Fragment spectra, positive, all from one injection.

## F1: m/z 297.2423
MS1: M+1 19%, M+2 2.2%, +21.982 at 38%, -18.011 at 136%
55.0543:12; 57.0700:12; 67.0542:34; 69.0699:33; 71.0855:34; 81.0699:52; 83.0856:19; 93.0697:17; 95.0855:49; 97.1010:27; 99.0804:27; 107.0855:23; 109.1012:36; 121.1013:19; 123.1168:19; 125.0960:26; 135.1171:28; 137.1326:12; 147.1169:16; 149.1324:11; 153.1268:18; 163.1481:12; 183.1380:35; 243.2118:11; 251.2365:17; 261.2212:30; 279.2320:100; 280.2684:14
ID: Composition C18H33O3+; not identified further. Observed at 4.8 min. Energy setting: 30.
Peak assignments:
- 279.2320 C18H31O2+ (loss of H2O)
- 261.2212 C18H29O+ (loss of 2 H2O)
- 251.2365 C17H31O+ (loss of CH2O2)
- 243.2118 C18H27+ (loss of 3 H2O)
- 183.1380 C11H19O2+
- 163.1481 C12H19+
- 153.1268 C10H17O+
- 149.1324 C11H17+
- 147.1169 C11H15+
- 137.1326 C10H17+
- 135.1171 C10H15+
- 125.0960 C8H13O+
- 123.1168 C9H15+
- 121.1013 C9H13+
- 109.1012 C8H13+
- 107.0855 C8H11+
- 99.0804 C6H11O+
- 97.1010 C7H13+
- 95.0855 C7H11+
- 93.0697 C7H9+
- 83.0856 C6H11+
- 81.0699 C6H9+
- 71.0855 C5H11+
- 69.0699 C5H9+
- 67.0542 C5H7+
- 57.0700 C4H9+
- 55.0543 C4H7+

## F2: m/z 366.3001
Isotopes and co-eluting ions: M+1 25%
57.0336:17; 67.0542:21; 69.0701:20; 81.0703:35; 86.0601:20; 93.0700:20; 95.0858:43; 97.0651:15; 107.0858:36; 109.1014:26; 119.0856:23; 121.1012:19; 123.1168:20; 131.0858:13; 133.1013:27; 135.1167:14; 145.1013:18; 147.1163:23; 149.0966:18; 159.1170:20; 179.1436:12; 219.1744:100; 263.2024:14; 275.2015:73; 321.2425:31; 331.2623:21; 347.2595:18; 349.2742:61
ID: Composition C22H40NO3+; not identified further. Observed at 4.8 min. Energy setting: 30.
Peak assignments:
- 349.2742 C22H37O3+ (loss of NH3)
- 331.2623 C22H35O2+ (loss of H2O + NH3)
- 321.2425 C20H33O3+ (loss of C2H7N)
- 219.1744 C15H23O+
- 179.1436 C12H19O+
- 159.1170 C12H15+
- 149.0966 C10H13O+
- 147.1163 C11H15+
- 145.1013 C11H13+
- 135.1167 C10H15+
- 133.1013 C10H13+
- 131.0858 C10H11+
- 123.1168 C9H15+
- 121.1012 C9H13+
- 119.0856 C9H11+
- 109.1014 C8H13+
- 107.0858 C8H11+
- 97.0651 C6H9O+
- 95.0858 C7H11+
- 93.0700 C7H9+
- 81.0703 C6H9+
- 69.0701 C5H9+
- 67.0542 C5H7+
- 57.0336 C3H5O+

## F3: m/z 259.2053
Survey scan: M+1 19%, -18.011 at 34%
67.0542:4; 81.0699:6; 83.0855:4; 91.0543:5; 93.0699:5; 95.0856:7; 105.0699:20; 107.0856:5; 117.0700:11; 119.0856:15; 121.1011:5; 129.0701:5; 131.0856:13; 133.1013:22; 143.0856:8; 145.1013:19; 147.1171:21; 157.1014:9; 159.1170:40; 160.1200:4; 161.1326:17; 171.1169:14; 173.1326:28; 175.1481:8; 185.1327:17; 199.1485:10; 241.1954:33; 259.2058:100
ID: Composition C18H27O+; not identified further. Class: Fatty Acyls. Observed at 4.8 min. Energy setting: 30.
Peak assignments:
- 259.2058 precursor
- 241.1954 C18H25+ (loss of H2O)
- 199.1485 C15H19+ (loss of C3H8O)
- 185.1327 C14H17+ (loss of C4H10O)
- 175.1481 C13H19+ (loss of C5H8O)
- 173.1326 C13H17+ (loss of C5H10O)
- 171.1169 C13H15+ (loss of C5H12O)
- 161.1326 C12H17+ (loss of C6H10O)
- 159.1170 C12H15+
- 157.1014 C12H13+
- 147.1171 C11H15+
- 145.1013 C11H13+
- 143.0856 C11H11+
- 133.1013 C10H13+
- 131.0856 C10H11+
- 129.0701 C10H9+
- 121.1011 C9H13+
- 119.0856 C9H11+
- 117.0700 C9H9+
- 107.0856 C8H11+
- 105.0699 C8H9+
- 95.0856 C7H11+
- 93.0699 C7H9+
- 91.0543 C7H7+
- 83.0855 C6H11+
- 81.0699 C6H9+
- 67.0542 C5H7+

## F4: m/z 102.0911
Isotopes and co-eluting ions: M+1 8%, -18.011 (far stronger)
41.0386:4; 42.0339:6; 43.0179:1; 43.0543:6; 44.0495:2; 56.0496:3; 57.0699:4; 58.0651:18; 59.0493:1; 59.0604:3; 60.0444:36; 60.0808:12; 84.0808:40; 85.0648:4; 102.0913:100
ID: Composition C5H12NO+; not identified further. Observed at 4.8 min. Energy setting: 30.
Peak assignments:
- 102.0913 precursor
- 85.0648 C5H9O+ (loss of NH3)
- 84.0808 C5H10N+ (loss of H2O)
- 60.0808 C3H10N+ (loss of C2H2O)
- 60.0444 C2H6NO+ (loss of C3H6)
- 58.0651 C3H8N+ (loss of C2H4O)
- 57.0699 C4H9+ (loss of CH3NO)
- 56.0496 C3H6N+ (loss of C2H6O)
- 44.0495 C2H6N+ (loss of C3H6O)
- 43.0543 C3H7+ (loss of C2H5NO)
- 42.0339 C2H4N+ (loss of C3H8O)
- 41.0386 C3H5+ (loss of C2H7NO)

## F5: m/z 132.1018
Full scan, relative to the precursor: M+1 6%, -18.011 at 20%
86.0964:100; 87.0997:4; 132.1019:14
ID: Composition C6H14NO2+; not identified further. Class: Carboxylic acids and derivatives. May be an in-source fragment. Observed at 4.8 min. Energy setting: 30.
Peak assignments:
- 132.1019 precursor
- 86.0964 C5H12N+ (loss of CH2O2)

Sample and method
Source: Medicago sativa (alfalfa silage)
MS platform: Thermo Orbitrap Exploris 120
Sample metadata: method: positive mode; treatment: Lactiplantibacillus plantarum BX62 inoculation; material: alfalfa silage; sample source: BX62 Silage; factor: BX62 inoculation; chromatography: Reversed phase; Phenomenex Kinetex HILIC (50 x 2.1 mm, 2.6 μm)
Project: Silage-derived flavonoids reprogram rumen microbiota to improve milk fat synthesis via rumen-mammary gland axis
